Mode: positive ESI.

{"spectrumId": "S1", "selectedIonMz": 247.0598, "charge": "1+", "mzs": [247.0596,229.1221,229.0490,220.0679,219.0647,204.0732,203.0699,201.0543,192.0734,191.0699,177.0541,176.0785,175.0750,163.0750,151.0387,147.0802,145.1007,135.0802], "intensities": [100.0,2.4,12.5,5.8,96.1,3.0,57.7,7.1,3.6,69.6,4.8,4.6,95.1,12.2,6.3,2.4,3.0,2.5], "ion": ["C13H11O5+ precursor","","C13H9O4+ (loss of H2O)","","C12H11O4+ (loss of CO)","","C12H11O3+ (loss of CO2)","C12H9O3+ (loss of CH2O2)","","C11H11O3+ (loss of C2O2)","C10H9O3+ (loss of C3H2O2)","","C11H11O2+ (loss of C2O3)","C10H11O2+ (loss of C3O3)","C8H7O3+ (loss of C5H4O2)","","",""]}
-> The ion is C13H11O5+. RT 219 s.

{"spectrumId": "S2", "selectedIonMz": 319.1531, "charge": "1+", "mzs": [319.1531,301.1431,283.1324,265.1218,259.1324,255.1375,241.1218,237.1270,223.1114,213.1270,179.1064,161.0958,141.0544,133.1010,123.0438,119.0854,99.0439,95.0490], "intensities": [69.3,31.9,42.3,15.9,19.1,43.8,15.4,16.0,10.5,11.4,100.0,89.1,15.4,18.6,22.6,22.7,18.3,16.1], "ion": ["C18H23O5+ precursor","C18H21O4+ (loss of H2O)","C18H19O3+ (loss of 2 H2O)","C18H17O2+ (loss of 3 H2O)","C16H19O3+ (loss of C2H4O2)","C17H19O2+ (loss of CH2O2 + H2O)","C16H17O2+ (loss of C2H6O3)","C17H17O+ (loss of CH6O4)","C16H15O+ (loss of C2H8O4)","C15H17O+","C11H15O2+","C11H13O+","C7H9O3+","C10H13+","C7H7O2+","C9H11+","C5H7O2+","C6H7O+"]}
-> The ion is C18H23O5+. RT 221 s.

{"spectrumId": "S3", "selectedIonMz": 297.1802, "charge": "1+", "mzs": [297.1801,279.1699,269.1854,261.1596,253.1906,252.1589,240.1098,238.1432,237.1593,234.1485,198.1122,184.0966,180.1016,166.0859,138.1275,101.0596,100.0755,82.0650], "intensities": [100.0,12.0,7.5,3.8,2.6,8.9,4.3,2.8,13.7,7.9,2.9,5.1,8.7,15.8,3.5,5.8,22.3,5.0], "ion": ["C15H25N2O4+ precursor","C15H23N2O3+ (loss of H2O)","C14H25N2O3+ (loss of CO)","C15H21N2O2+ (loss of 2 H2O)","C14H25N2O2+ (loss of CO2)","C14H22NO3+ (loss of CH3NO)","C11H16N2O4+•","C13H20NO3+ (loss of C2H5NO)","C13H21N2O2+ (loss of C2H4O2)","C14H20NO2+ (loss of CH5NO2)","C10H16NO3+ (loss of C5H9NO)","C9H14NO3+","C10H14NO2+","C9H12NO2+","C9H16N+","C5H9O2+","C5H10NO+","C5H8N+"]}
-> Ion formula probably C15H25N2O4+. This ion alone may not settle the call. RT 219 s.

{"spectrumId": "S4", "selectedIonMz": 265.0702, "charge": "1+", "mzs": [265.0703,248.0629,247.0596,221.0808,220.0680,219.0647,205.1210,204.0733,203.0699,201.0540,192.0734,191.0699,189.0544,177.0542,176.0784,175.0750,163.0749,147.0802], "intensities": [66.6,5.6,63.5,12.1,12.7,100.0,2.9,7.4,90.5,3.3,4.7,54.1,3.2,3.3,5.1,71.8,5.9,4.8], "ion": ["C13H13O6+ precursor","","C13H11O5+ (loss of H2O)","C12H13O4+ (loss of CO2)","","C12H11O4+ (loss of CH2O2)","","","C12H11O3+ (loss of CH2O3)","","","C11H11O3+ (loss of C2H2O3)","","","","C11H11O2+ (loss of C2H2O4)","C10H11O2+","C10H11O+"]}
-> Likely formula C13H12O6 ([M+H]+, ion C13H13O6+). RT 218 s.
Structure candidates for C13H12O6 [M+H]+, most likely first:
  0.26 COc1cc(O)c2c(c1)C1OC(=O)CC1(C)OC2=O
  0.74 something else

{"spectrumId": "S5", "selectedIonMz": 439.2290, "charge": "1+", "mzs": [439.2297,422.2219,421.2193,404.2114,403.2080,326.2073,320.1905,319.1871,293.1854,284.1963,266.1934,265.1906,263.1758,220.1693,206.1174,125.0207,86.0963,84.0806], "intensities": [75.8,4.5,31.6,11.0,77.2,4.8,10.9,100.0,6.8,3.8,5.5,55.1,2.0,3.4,2.7,12.4,2.8,3.8], "ion": ["C21H36NaO8+ precursor","","C21H34NaO7+ (loss of H2O)","","","","","C17H28NaO4+","","","","","","","","C4H6NaO3+","",""]}
-> Likely formula C21H36O8 ([M+Na]+, ion C21H36NaO8+). RT 222 s.
Structure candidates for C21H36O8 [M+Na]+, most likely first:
  0.12 CC1CC2(CO2)C(O)C(C)C(O)C(C)C(=O)OC(C(C)O)C(C)C(O)C(C)C1=O
  0.04 CCC1OC(=O)C(C)C(O)C(C)C(=O)C(C)(O)CC(C)C(=O)C(C)C(O)C1(C)O (in silico)
  0.84 something else

{"spectrumId": "S6", "selectedIonMz": 377.1560, "charge": "1+", "mzs": [377.1561,360.1470,359.1838,359.1458,342.1369,341.1744,341.1352,330.2063,221.0928,203.1054,203.0825,201.1268,161.0205,151.0387,145.1007,109.1010,95.0853,86.0963], "intensities": [100.0,6.0,2.5,36.1,1.8,3.0,10.2,1.5,1.9,2.3,1.6,1.6,1.8,2.7,1.9,1.8,1.8,1.5], "ion": ["C18H26NaO7+ precursor","","","C18H24NaO6+ (loss of H2O)","","","","","","C13H15O2+","","C14H17O+","C7H6NaO3+","C8H7O3+","C11H13+","C8H13+","C7H11+",""]}
-> Likely formula C18H26O7 ([M+Na]+, ion C18H26NaO7+). RT 219 s.

{"spectrumId": "S7", "selectedIonMz": 372.2008, "charge": "1+", "mzs": [337.1638,319.1531,301.1428,283.1324,255.1375,253.1541,241.1217,225.1594,221.1167,203.1063,193.1220,179.1063,177.1270,175.1115,161.0957,133.1009,119.0853,99.0439], "intensities": [69.9,100.0,82.7,57.9,29.7,17.4,31.5,18.1,43.4,26.8,27.9,68.6,42.0,27.3,66.3,20.7,19.2,30.3], "ion": ["C18H25O6+ (loss of H2O + NH3)","C18H23O5+ (loss of 2 H2O + NH3)","C18H21O4+ (loss of H9NO3)","C18H19O3+ (loss of H11NO4)","C17H19O2+","","C16H17O2+","","C13H17O3+","C13H15O2+","C12H17O2+","C11H15O2+","C12H17O+","C12H15O+","C11H13O+","C10H13+","C9H11+","C5H7O2+"]}
-> Likely formula C18H26O7 ([M+NH4]+, ion C18H30NO7+). RT 219 s.

{"spectrumId": "S8", "selectedIonMz": 143.1064, "charge": "1+", "mzs": [143.1064,125.0959,125.0231,107.0852,101.0959,101.0595,100.1117,97.1010,84.0887,83.0854,83.0490,69.0699,69.0335,59.0493,57.0701,55.0545], "intensities": [17.7,4.8,2.4,2.3,3.2,3.8,2.6,30.2,5.9,100.0,3.5,4.3,6.7,5.2,2.6,25.1], "ion": ["C8H15O2+ precursor","C8H13O+ (loss of H2O)","","","","","","C7H13+ (loss of CH2O2)","","C6H11+ (loss of C2H4O2)","","C5H9+ (loss of C3H6O2)","C4H5O+ (loss of C4H10O)","C3H7O+ (loss of C5H8O)","","C4H7+ (loss of C4H8O2)"]}
-> Likely formula C8H14O2 ([M+H]+, ion C8H15O2+). RT 217 s.
Structure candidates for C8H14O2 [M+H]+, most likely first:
  0.07 gamma-Octanolactone, CCCCC1CCC(=O)O1
  0.06 CCCC1CCCC(=O)O1
  0.04 6-ethyl-4-methyloxan-2-one, CCC1CC(C)CC(=O)O1
  0.03 5-butan-2-yloxolan-2-one, CCC(C)C1CCC(=O)O1
  0.80 something else

{"spectrumId": "S9", "selectedIonMz": 345.2057, "charge": "1+", "mzs": [345.2068,327.1948,327.0472,309.1836,261.0753,221.1163,219.0650,217.0853,203.1063,187.1478,145.1009,141.0544,123.0438,109.1010,107.0854,95.0853,95.0490,81.0698], "intensities": [100.0,95.3,28.1,39.0,81.9,93.5,40.6,30.0,40.6,84.1,71.8,38.5,40.6,27.0,34.8,31.4,38.2,39.2], "ion": ["C21H29O4+ precursor","C21H27O3+ (loss of H2O)","","C21H25O2+ (loss of 2 H2O)","","C13H17O3+","C12H11O4+","C13H13O3+","C13H15O2+","C14H19+","C11H13+","C7H9O3+","C7H7O2+","C8H13+","C8H11+","C7H11+","C6H7O+","C6H9+"]}
-> The ion is C21H29O4+. RT 220 s.

{"spectrumId": "S10", "selectedIonMz": 303.0493, "charge": "1+", "mzs": [303.0492,275.0545,261.0746,259.0595,258.0456,257.0439,232.0680,231.0647,203.0698,113.0595], "intensities": [74.8,8.0,2.6,7.6,2.8,37.0,7.7,100.0,7.0,3.0], "ion": ["C15H11O7+ precursor","C14H11O6+ (loss of CO)","","C14H11O5+ (loss of CO2)","","C14H9O5+ (loss of CH2O2)","","C13H11O4+ (loss of C2O3)","C12H11O3+ (loss of C3O4)",""]}
-> The ion is C15H11O7+. RT 218 s.

{"spectrumId": "S11", "selectedIonMz": 383.2421, "charge": "1+", "mzs": [365.2304,347.2208,329.2102,311.1998,260.0551,251.1751,243.1371,234.0756,221.1168,217.1340,191.0700,189.1636,175.1232,141.0544,123.0438,121.1009,119.0854,109.1010], "intensities": [35.0,82.6,100.0,36.0,54.3,37.2,28.4,60.3,30.5,31.9,32.1,44.4,33.6,25.3,54.3,24.3,25.3,33.3], "ion": ["C21H33O5+ (loss of H2O)","C21H31O4+ (loss of 2 H2O)","C21H29O3+ (loss of 3 H2O)","C21H27O2+ (loss of H8O4)","","","","","C13H17O3+","","C11H11O3+","C14H21+","","C7H9O3+","C7H7O2+","C9H13+","C9H11+","C8H13+"]}
-> Likely formula C21H34O6 ([M+H]+, ion C21H35O6+). RT 217 s.

{"spectrumId": "S12", "selectedIonMz": 169.1219, "charge": "1+", "mzs": [169.1217,153.0543,152.1151,152.0700,151.1114,143.0700,134.1043,133.1009,125.0595,123.1166,109.1010,107.0853,105.0697,93.0697,91.0541,83.0489,81.0697,67.0542], "intensities": [9.0,10.1,4.7,3.9,58.4,5.9,7.2,100.0,6.3,13.1,54.1,28.5,15.6,7.5,12.7,4.3,14.4,9.1], "ion": ["C10H17O2+ precursor","","","","C10H15O+ (loss of H2O)","","","C10H13+ (loss of 2 H2O)","C7H9O2+ (loss of C3H8)","C9H15+ (loss of CH2O2)","C8H13+ (loss of C2H4O2)","C8H11+ (loss of C2H6O2)","C8H9+ (loss of C2H8O2)","C7H9+ (loss of C3H8O2)","C7H7+ (loss of C3H10O2)","C5H7O+ (loss of C5H10O)","C6H9+ (loss of C4H8O2)","C5H7+"]}
-> The ion is C10H17O2+. RT 218 s.

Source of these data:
Organism or sample type: Alternaria
Acquired on: Q Exactive
Preparation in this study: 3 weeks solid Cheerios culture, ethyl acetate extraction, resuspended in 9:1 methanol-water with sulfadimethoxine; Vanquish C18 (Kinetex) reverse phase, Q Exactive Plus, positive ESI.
Extract: ethyl acetate
Material: fungal culture extract
Method: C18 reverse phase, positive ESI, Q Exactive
Time: 3 weeks
Project: Chemical and Genetic Fungal Diversity
Tags: LCMS, ALTERNARIA
Repository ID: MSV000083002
